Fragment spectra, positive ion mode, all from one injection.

spec = Spectrum(spectrum=1, z="1+", pepmass=234.0856, mz_array=np.array([56.0496, 57.0336, 60.0445, 68.0495, 69.0699, 70.0652, 72.0444, 73.0284, 80.0495, 83.0604, 84.0444, 84.0809, 85.0284, 85.0886, 86.0964, 95.0604, 96.0444, 96.0808, 98.0965, 100.1121, 102.0549, 110.0966, 118.0653, 120.0654, 120.0809, 128.1070, 132.1019, 140.1073, 152.1071, 158.1178, 160.0871, 162.1027, 170.1178, 174.1129, 188.1283, 234.0853]), intensity_array=np.array([5, 4, 18, 15, 32, 9, 6, 4, 9, 6, 6, 5, 5, 3, 100, 81, 17, 4, 17, 8, 4, 3, 5, 4, 3, 54, 12, 3, 7, 7, 12, 31, 10, 5, 92, 28]), label=["C3H6N+", "C3H5O+", "C2H6NO+", "C4H6N+", "C5H9+", "C4H8N+", "C3H6NO+", "C3H5O2+", "C5H6N+", "C4H7N2+", "C4H6NO+", "C5H10N+", "C4H5O2+", "", "C5H12N+", "C5H7N2+", "C5H6NO+", "C6H10N+", "C6H12N+", "", "C4H8NO2+", "", "C8H8N+", "", "", "", "", "", "", "", "C9H10N3+ (H3NaO3 lost)", "", "", "", "", "C9H13N3NaO3+ precursor"])
Call: The ion is C9H13N3NaO3+. Likely class: Carboxylic acids and derivatives. This ion alone may not settle the call. RT = 73 s

spec = Spectrum(spectrum=2, z="1+", pepmass=428.2626, mz_array=np.array([70.0651, 72.0808, 86.0600, 112.0870, 113.0710, 114.1027, 115.0867, 116.0707, 127.0867, 129.1023, 140.0820, 152.0821, 155.0816, 157.0973, 158.0927, 175.1194, 187.1082, 194.1291, 212.1399, 213.1240, 215.1145, 230.1507, 236.1402, 244.1298, 255.1458, 257.1614, 269.1613, 272.1725, 287.1726, 295.1411, 297.1567, 312.1676, 329.1940, 411.2363, 428.2630]), intensity_array=np.array([100, 12, 2, 7, 3, 3, 16, 6, 17, 2, 14, 6, 8, 4, 16, 29, 7, 3, 14, 5, 12, 3, 2, 2, 50, 4, 4, 7, 2, 4, 2, 31, 4, 6, 74]), label=["C4H8N+", "C4H10N+", "", "C5H10N3+", "", "", "C5H11N2O+", "C5H10NO2+", "C6H11N2O+", "", "C6H10N3O+", "C7H10N3O+", "C7H11N2O2+", "", "C6H12N3O2+", "C6H15N4O2+", "C8H15N2O3+", "", "C10H18N3O2+", "C10H17N2O3+", "C8H15N4O3+", "", "", "", "C11H19N4O3+", "C11H21N4O3+", "C12H21N4O3+", "C11H22N5O3+", "", "", "", "C13H22N5O4+", "", "C18H31N6O5+ (NH3 lost)", "C18H34N7O5+ precursor"])
Call: Likely formula C18H33N7O5 ([M+H]+, ion C18H34N7O5+). RT = 72 s

spec = Spectrum(spectrum=3, z="1+", pepmass=528.3142, mz_array=np.array([71.0684, 72.0807, 84.0806, 86.0599, 86.0962, 101.1072, 116.0703, 127.0865, 128.0896, 129.1022, 130.0862, 141.1020, 147.1128, 153.1021, 155.0815, 155.1178, 157.0972, 172.1079, 183.1130, 210.1239, 226.1555, 227.1394, 228.1349, 229.1186, 230.1226, 244.1660, 257.1613, 266.1507, 283.1773, 285.1565, 301.1880, 354.2138, 372.2251, 396.1894, 397.1920, 528.3146]), intensity_array=np.array([2, 17, 21, 3, 2, 4, 2, 43, 4, 67, 9, 3, 24, 2, 15, 4, 12, 3, 4, 3, 36, 3, 6, 4, 3, 100, 4, 2, 9, 5, 78, 3, 44, 3, 10, 80]), label=["", "C4H10N+", "C5H10N+", "", "", "", "", "C6H11N2O+", "", "C6H13N2O+", "C6H12NO2+", "", "C6H15N2O2+", "", "C7H11N2O2+", "", "C7H13N2O2+", "", "", "", "C11H20N3O2+", "", "C10H18N3O3+", "", "", "C11H22N3O3+", "", "", "C13H23N4O3+", "C12H21N4O4+", "C13H25N4O4+", "", "C16H30N5O5+", "", "", "C23H42N7O7+ precursor"])
Call: Likely formula C23H41N7O7 ([M+H]+, ion C23H42N7O7+). RT = 70 s

spec = Spectrum(spectrum=4, z="1+", pepmass=296.1135, mz_array=np.array([57.0336, 59.0366, 69.0335, 72.0444, 85.0285, 87.0316, 87.0441, 91.0543, 95.0492, 107.0493, 108.0445, 114.0551, 119.0493, 121.0650, 123.0442, 126.0551, 131.0579, 132.0657, 135.0681, 136.0759, 145.0650, 146.0603, 147.0443, 148.0759, 154.0501, 159.0808, 160.0760, 165.0550, 172.0606, 172.0762, 178.0867, 187.0758, 214.0868, 250.1080, 278.1032, 296.1137]), intensity_array=np.array([8, 8, 7, 7, 14, 36, 5, 9, 15, 54, 15, 59, 62, 17, 100, 10, 50, 13, 7, 72, 5, 18, 47, 56, 10, 4, 23, 48, 7, 12, 6, 7, 10, 73, 23, 8]), label=["C3H5O+", "", "C4H5O+", "C3H6NO+", "C4H5O2+", "", "C4H7O2+", "C7H7+", "C6H7O+", "C7H7O+", "C6H6NO+", "C5H8NO2+", "C8H7O+", "C8H9O+", "C7H7O2+", "C6H8NO2+", "", "C5H10NO3+", "", "C8H10NO+", "C10H9O+", "C9H8NO+", "C9H7O2+", "C9H10NO+", "C7H8NO3+", "C11H11O+", "C10H10NO+", "C9H9O3+", "C7H10NO4+", "C11H10NO+", "C10H12NO2+", "C12H11O2+", "C13H12NO2+ (CH6O4 lost)", "C13H16NO4+ (CH2O2 lost)", "C14H16NO5+ (H2O lost)", "C14H18NO6+ precursor"])
Call: The ion is C14H18NO6+. Likely class: Carboxylic acids and derivatives. RT = 68 s

spec = Spectrum(spectrum=5, z="1+", pepmass=499.2995, mz_array=np.array([70.0651, 72.0807, 86.0964, 112.0869, 113.0706, 114.1026, 115.0865, 116.0706, 127.0865, 140.0819, 143.1179, 152.0818, 155.0815, 157.1083, 158.0924, 171.1129, 172.1082, 175.1191, 212.1397, 213.1237, 215.1141, 228.1348, 229.1191, 255.1454, 258.0429, 269.1612, 272.1725, 287.1725, 294.1564, 295.1405, 308.0215, 312.1671, 329.1929, 411.2354, 482.2707, 499.2981]), intensity_array=np.array([63, 13, 5, 6, 3, 3, 11, 5, 23, 9, 23, 10, 12, 3, 11, 6, 4, 16, 11, 6, 24, 5, 7, 44, 3, 7, 6, 3, 4, 6, 7, 72, 5, 3, 3, 100]), label=["C4H8N+", "C4H10N+", "C5H12N+", "C5H10N3+", "C5H9N2O+", "C5H12N3+", "C5H11N2O+", "C5H10NO2+", "C6H11N2O+", "C6H10N3O+", "C7H15N2O+", "C7H10N3O+", "C7H11N2O2+", "", "C6H12N3O2+", "C8H15N2O2+", "C7H14N3O2+", "C6H15N4O2+", "C10H18N3O2+", "C10H17N2O3+", "C8H15N4O3+", "C10H18N3O3+", "", "C11H19N4O3+", "", "C12H21N4O3+", "C11H22N5O3+", "", "C13H20N5O3+", "C13H19N4O4+", "", "C13H22N5O4+", "C13H25N6O4+", "C18H31N6O5+ (C3H8N2O lost)", "", "C21H39N8O6+ precursor"])
Call: Likely formula C21H38N8O6 ([M+H]+, ion C21H39N8O6+). Likely class: Polypeptides. RT = 71 s

spec = Spectrum(spectrum=6, z="1+", pepmass=511.2514, mz_array=np.array([70.0652, 86.0601, 127.0867, 132.0657, 155.0816, 171.0767, 187.1080, 208.1083, 212.1035, 226.1190, 229.1185, 238.1188, 244.1295, 250.1188, 255.1453, 268.1296, 283.1405, 286.1403, 325.1506, 352.1979, 357.1770, 380.1933, 511.2503]), intensity_array=np.array([75, 4, 67, 11, 32, 2, 14, 6, 3, 6, 100, 2, 2, 2, 4, 4, 8, 16, 5, 2, 8, 8, 13]), label=["C4H8N+", "C4H8NO+", "C6H11N2O+", "C5H10NO3+", "C7H11N2O2+", "", "C8H15N2O3+", "C10H14N3O2+", "", "C10H16N3O3+", "C10H17N2O4+", "", "", "", "", "", "C12H19N4O4+", "C12H20N3O5+", "C14H21N4O5+", "", "C15H25N4O6+", "C17H26N5O5+", "C22H35N6O8+ precursor"])
Call: Likely formula C22H34N6O8 ([M+H]+, ion C22H35N6O8+). Likely class: Polypeptides. RT = 74 s.
Possible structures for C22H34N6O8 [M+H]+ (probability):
  11% CC(NC(=O)C1CCCN1C(=O)CN)C(=O)NCC(=O)N1CCCC1C(=O)N1CC(O)CC1C(=O)O (in silico)
  89% none of these

spec = Spectrum(spectrum=7, z="1+", pepmass=367.1596, mz_array=np.array([70.0651, 72.0809, 86.0963, 110.0710, 127.0866, 136.0759, 138.0526, 155.0428, 166.0864, 195.0740, 199.0690, 209.0900, 252.0647, 252.0956, 266.1114, 296.1220, 323.1325, 367.1586]), intensity_array=np.array([9, 4, 4, 3, 2, 2, 4, 31, 2, 9, 23, 6, 3, 100, 10, 66, 25, 69]), label=["C4H8N+", "C4H10N+", "C5H12N+", "", "", "", "C5H9NNaO2+", "C4H8N2NaO3+", "", "C7H12N2NaO3+", "C6H12N2NaO4+", "C8H14N2NaO3+", "", "C9H15N3NaO4+", "C10H17N3NaO4+", "C11H19N3NaO5+ (C3H5NO lost)", "C12H20N4NaO5+ (C2H4O lost)", "C14H24N4NaO6+ precursor"])
Call: Likely formula C14H24N4O6 ([M+Na]+, ion C14H24N4NaO6+). Likely class: Polypeptides. RT = 69 s.
Possible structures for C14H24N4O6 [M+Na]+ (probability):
  8% CC(NC(=O)C1CCCN1C(=O)C(NC(=O)CN)C(C)O)C(=O)O (in silico)
  5% CC(NC(=O)C1CCCN1C(=O)CNC(=O)C(N)C(C)O)C(=O)O (in silico)
  87% none of these

spec = Spectrum(spectrum=8, z="1+", pepmass=402.1995, mz_array=np.array([70.0652, 74.0601, 115.0867, 127.0867, 131.0817, 141.1024, 147.0767, 155.0817, 159.0767, 169.0975, 226.1193, 244.1297, 256.1297, 299.1723, 301.1514, 327.1671]), intensity_array=np.array([100, 4, 2, 14, 4, 18, 2, 8, 3, 18, 3, 40, 6, 2, 3, 2]), label=["C4H8N+", "", "", "C6H11N2O+", "", "C7H13N2O+", "", "C7H11N2O2+", "", "C8H13N2O2+", "", "C10H18N3O4+", "C11H18N3O4+", "", "", ""])
Call: Likely formula C16H27N5O7 ([M+H]+, ion C16H28N5O7+). Likely class: Polypeptides. RT = 68 s

spec = Spectrum(spectrum=9, z="1+", pepmass=485.2359, mz_array=np.array([70.0652, 86.0601, 101.0710, 115.0867, 127.0867, 132.0657, 141.1024, 143.0816, 153.1024, 155.0816, 169.0973, 171.0767, 172.1083, 187.1080, 198.1240, 203.1030, 208.1085, 212.1032, 224.1036, 226.1192, 238.1191, 242.1141, 244.1296, 255.1455, 260.1247, 268.1298, 283.1408, 301.1516, 309.1565, 326.1828, 336.1669, 354.1777, 357.1772, 485.2329]), intensity_array=np.array([85, 14, 3, 6, 41, 13, 4, 7, 4, 33, 4, 15, 7, 100, 3, 21, 5, 3, 4, 25, 2, 6, 20, 4, 10, 3, 9, 2, 2, 10, 3, 18, 65, 4]), label=["C4H8N+", "C4H8NO+", "", "C5H11N2O+", "C6H11N2O+", "C5H10NO3+", "C7H13N2O+", "C6H11N2O2+", "C8H13N2O+", "C7H11N2O2+", "", "C7H11N2O3+", "C7H14N3O2+", "C8H15N2O3+", "", "C8H15N2O4+", "C10H14N3O2+", "", "", "C10H16N3O3+", "", "C10H16N3O4+", "C10H18N3O4+", "", "C10H18N3O5+", "", "C12H19N4O4+", "", "", "C14H24N5O4+", "", "C15H24N5O5+", "C15H25N4O6+", "C20H33N6O8+ precursor"])
Call: Likely formula C20H32N6O8 ([M+H]+, ion C20H33N6O8+). RT = 73 s

spec = Spectrum(spectrum=10, z="1+", pepmass=473.2357, mz_array=np.array([70.0651, 74.0600, 86.0964, 101.0710, 115.0866, 127.0867, 129.0661, 141.0659, 141.1022, 143.1181, 145.0972, 155.0816, 156.0769, 158.0927, 169.0974, 173.0925, 184.1083, 187.1080, 189.0873, 201.0324, 212.1033, 217.1190, 220.1082, 226.1190, 229.1191, 230.1191, 238.1193, 241.1298, 244.1296, 256.1295, 269.1249, 287.1385, 301.1513, 314.0806, 327.1666, 345.1773]), intensity_array=np.array([68, 6, 4, 4, 5, 35, 3, 5, 3, 5, 3, 22, 3, 3, 3, 3, 5, 100, 8, 3, 7, 11, 3, 7, 3, 4, 3, 4, 32, 4, 9, 3, 6, 5, 5, 5]), label=["C4H8N+", "C3H8NO+", "C5H12N+", "C4H9N2O+", "C5H11N2O+", "C6H11N2O+", "", "C6H9N2O2+", "", "C7H15N2O+", "", "C7H11N2O2+", "", "", "", "", "C8H14N3O2+", "C8H15N2O3+", "C7H13N2O4+", "", "C9H14N3O3+", "", "", "C10H16N3O3+", "", "", "", "", "C10H18N3O4+", "C11H18N3O4+", "C11H17N4O4+", "", "C12H21N4O5+", "", "C14H23N4O5+", "C14H25N4O6+"])
Call: Likely formula C19H32N6O8 ([M+H]+, ion C19H33N6O8+). Likely class: Polypeptides. RT = 73 s

spec = Spectrum(spectrum=11, z="1+", pepmass=345.1772, mz_array=np.array([60.0557, 70.0652, 74.0601, 75.0553, 86.0601, 86.0965, 115.0866, 116.0707, 127.0867, 131.0816, 143.1180, 155.0816, 158.0925, 159.0766, 175.1192, 187.1080, 244.1295]), intensity_array=np.array([3, 100, 9, 3, 2, 7, 2, 5, 14, 6, 12, 6, 5, 4, 10, 72, 5]), label=["", "C4H8N+", "C3H8NO+", "", "", "C5H12N+", "", "C5H10NO2+", "C6H11N2O+", "C5H11N2O2+", "C7H15N2O+", "C7H11N2O2+", "C6H12N3O2+", "", "C6H15N4O2+", "C8H15N2O3+", "C10H18N3O4+"])
Call: Likely formula C14H24N4O6 ([M+H]+, ion C14H25N4O6+). Likely class: Polypeptides. RT = 70 s.
Possible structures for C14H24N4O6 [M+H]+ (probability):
  18% CC(NC(=O)C1CCCN1C(=O)CNC(=O)C(N)C(C)O)C(=O)O (in silico)
  82% none of these

spec = Spectrum(spectrum=12, z="1+", pepmass=495.2667, mz_array=np.array([70.0650, 82.0651, 86.0964, 99.0916, 100.0756, 123.0915, 127.0868, 128.0706, 132.1023, 139.0869, 143.1181, 145.0973, 152.0570, 167.0819, 183.0766, 184.1084, 185.0914, 189.1235, 202.1183, 266.1129, 284.0349, 298.1794, 314.1727, 315.2045, 323.1339, 333.2146, 333.2584, 348.1652, 367.1602, 375.2254, 380.1554, 392.1934, 394.1709, 424.1826, 438.1985, 451.1943]), intensity_array=np.array([6, 10, 21, 14, 39, 7, 10, 19, 12, 8, 21, 44, 21, 16, 13, 8, 7, 43, 7, 13, 9, 7, 12, 20, 24, 100, 6, 9, 10, 8, 12, 16, 10, 30, 12, 12]), label=["C4H8N+", "C5H8N+", "C5H12N+", "C5H11N2+", "C5H10NO+", "C7H11N2+", "C6H11N2O+", "C6H10NO2+", "C6H14NO2+", "C7H11N2O+", "C7H15N2O+", "C6H13N2O2+", "", "C8H11N2O2+", "C8H11N2O3+", "C8H14N3O2+", "C8H13N2O3+", "C8H17N2O3+", "C8H16N3O3+", "C12H16N3O4+", "", "C19H24NO2+", "", "", "C13H23O9+", "", "", "C15H26NO8+", "C15H27O10+", "", "C15H26NO10+", "C17H30NO9+", "C16H28NO10+", "", "", ""])
Call: Likely formula C20H38N4O10 ([M+H]+, ion C20H39N4O10+). RT = 71 s

spec = Spectrum(spectrum=13, z="1+", pepmass=301.1303, mz_array=np.array([70.0650, 72.0807, 82.0524, 83.0603, 95.0603, 100.0756, 107.0491, 110.0712, 129.1021, 136.0756, 145.0971, 166.0611, 228.1132, 273.1348, 301.1296]), intensity_array=np.array([4, 4, 8, 6, 2, 7, 2, 100, 4, 20, 14, 6, 11, 3, 9]), label=["", "C4H10N+", "", "C4H7N2+", "", "C5H10NO+", "", "C5H8N3+", "", "C8H10NO+", "", "C7H8N3O2+", "C13H14N3O+ (C2H3NO2 lost)", "", "C15H17N4O3+ precursor"])
Call: Likely formula C15H16N4O3 ([M+H]+, ion C15H17N4O3+). RT = 71 s.
Possible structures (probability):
  19% O=C1NC(Cc2cnc[nH]2)C(=O)NC1Cc1ccc(O)cc1 as [M+H]+ (in silico)
  5% YH dipeptide, NC(Cc1ccc(O)cc1)C(=O)NC(Cc1cnc[nH]1)C(=O)O as [M+H-H2O]+
  76% none of these

spec = Spectrum(spectrum=14, z="1+", pepmass=315.1671, mz_array=np.array([70.0651, 101.0710, 107.0492, 114.0550, 120.0526, 123.0441, 124.0475, 127.0866, 129.0659, 131.0577, 136.0756, 137.0791, 148.0475, 149.0791, 155.0815, 165.0548, 166.0582, 187.1078, 244.1294, 251.1109, 279.1061, 297.1165]), intensity_array=np.array([100, 3, 2, 3, 3, 4, 3, 12, 2, 3, 3, 4, 3, 3, 4, 2, 3, 49, 3, 9, 4, 3]), label=["C4H8N+", "", "", "", "", "", "", "C6H11N2O+", "", "", "", "", "", "", "", "", "", "C8H15N2O3+", "", "", "", ""])
Call: Likely formula C13H22N4O5 ([M+H]+, ion C13H23N4O5+). Likely class: Polypeptides. RT = 68 s.
Possible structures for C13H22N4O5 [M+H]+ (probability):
  21% CC(N)C(=O)NCC(=O)N1CCCC1C(=O)NC(C)C(=O)O (in silico)
  79% none of these

spec = Spectrum(spectrum=15, z="1+", pepmass=683.3475, mz_array=np.array([112.0869, 115.0865, 116.0704, 127.0866, 140.0817, 152.0820, 155.0815, 158.0922, 175.1191, 195.1129, 199.1080, 212.1396, 215.1140, 226.1191, 227.1029, 254.1614, 255.1456, 266.1141, 269.1617, 272.1729, 284.1248, 294.1563, 309.1554, 312.1675, 327.1653, 329.1939, 337.1498, 355.1614, 383.2041, 394.1705, 398.2040, 495.2546, 538.2621, 595.2838, 666.3214, 683.3483]), intensity_array=np.array([3, 7, 2, 10, 3, 2, 5, 3, 9, 4, 5, 8, 5, 4, 8, 34, 17, 2, 4, 4, 11, 2, 2, 23, 2, 35, 2, 2, 2, 2, 2, 3, 5, 2, 2, 100]), label=["C5H10N3+", "C5H11N2O+", "C5H10NO2+", "C6H11N2O+", "C6H10N3O+", "C7H10N3O+", "C7H11N2O2+", "C6H12N3O2+", "C6H15N4O2+", "C10H15N2O2+", "C9H15N2O3+", "", "C8H15N4O3+", "", "C10H15N2O4+", "", "", "", "", "", "C13H14N7O+", "", "C14H21N4O4+", "C13H22N5O4+", "", "C13H25N6O4+", "", "", "", "C26H21FN3+", "", "", "", "C34H36FN6O3+ (C3H8N2O lost)", "C37H41FN7O4+ (NH3 lost)", "C37H44FN8O4+ precursor"])
Call: Ion C37H44FN8O4+; neutral C37H43FN8O4, RDBE 20; structure open. RT = 73 s

spec = Spectrum(spectrum=16, z="1+", pepmass=237.1351, mz_array=np.array([55.0543, 72.0808, 81.0447, 82.0526, 83.0604, 93.0447, 95.0604, 110.0713, 164.1184, 166.0613, 209.1400, 220.1084, 237.1351]), intensity_array=np.array([2, 19, 2, 14, 3, 2, 4, 100, 17, 8, 5, 2, 15]), label=["", "C4H10N+", "", "", "", "", "C5H7N2+", "C5H8N3+", "C9H14N3+ (C2H3NO2 lost)", "C7H8N3O2+ (C4H9N lost)", "C10H17N4O+ (CO lost)", "", "C11H17N4O2+ precursor"])
Call: The ion is C11H17N4O2+. Likely class: Carboxylic acids and derivatives. RT = 71 s

spec = Spectrum(spectrum=17, z="1+", pepmass=327.1669, mz_array=np.array([70.0652, 127.0867, 155.0816, 173.0924]), intensity_array=np.array([100, 59, 12, 6]), label=["C4H8N+", "C6H11N2O+", "C7H11N2O2+", "C7H13N2O3+"])
Call: Likely formula C14H22N4O5 ([M+H]+, ion C14H23N4O5+). Likely class: Polypeptides. RT = 69 s.
Possible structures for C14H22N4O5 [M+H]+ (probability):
  15% NCC(=O)N1CCCC1C(=O)N1CCCC1C(=O)NCC(=O)O (in silico)
  85% none of these

spec = Spectrum(spectrum=18, z="1+", pepmass=337.1489, mz_array=np.array([70.0652, 110.0712, 131.0490, 138.0526, 169.0587, 188.0710, 205.0653, 209.0900, 247.0772, 266.1114, 337.1485]), intensity_array=np.array([11, 2, 3, 5, 47, 4, 4, 4, 6, 100, 47]), label=["C4H8N+", "", "", "C5H9NNaO2+", "C5H10N2NaO3+", "", "", "", "", "C10H17N3NaO4+ (C3H5NO lost)", "C13H22N4NaO5+ precursor"])
Call: Likely formula C13H22N4O5 ([M+Na]+, ion C13H22N4NaO5+). Likely class: Polypeptides. RT = 68 s.
Possible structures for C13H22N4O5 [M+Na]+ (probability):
  20% CC(NC(=O)C1CCCN1C(=O)C(C)NC(=O)CN)C(=O)O
  3% CC(N)C(=O)NCC(=O)N1CCCC1C(=O)NC(C)C(=O)O (in silico)
  77% none of these

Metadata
Species: Burkholderia
MS platform: Orbitrap ID-X
Sample metadata: method: Orbitrap ID-X LC-MS/MS; extract: butanol; medium: 2S4G
Study: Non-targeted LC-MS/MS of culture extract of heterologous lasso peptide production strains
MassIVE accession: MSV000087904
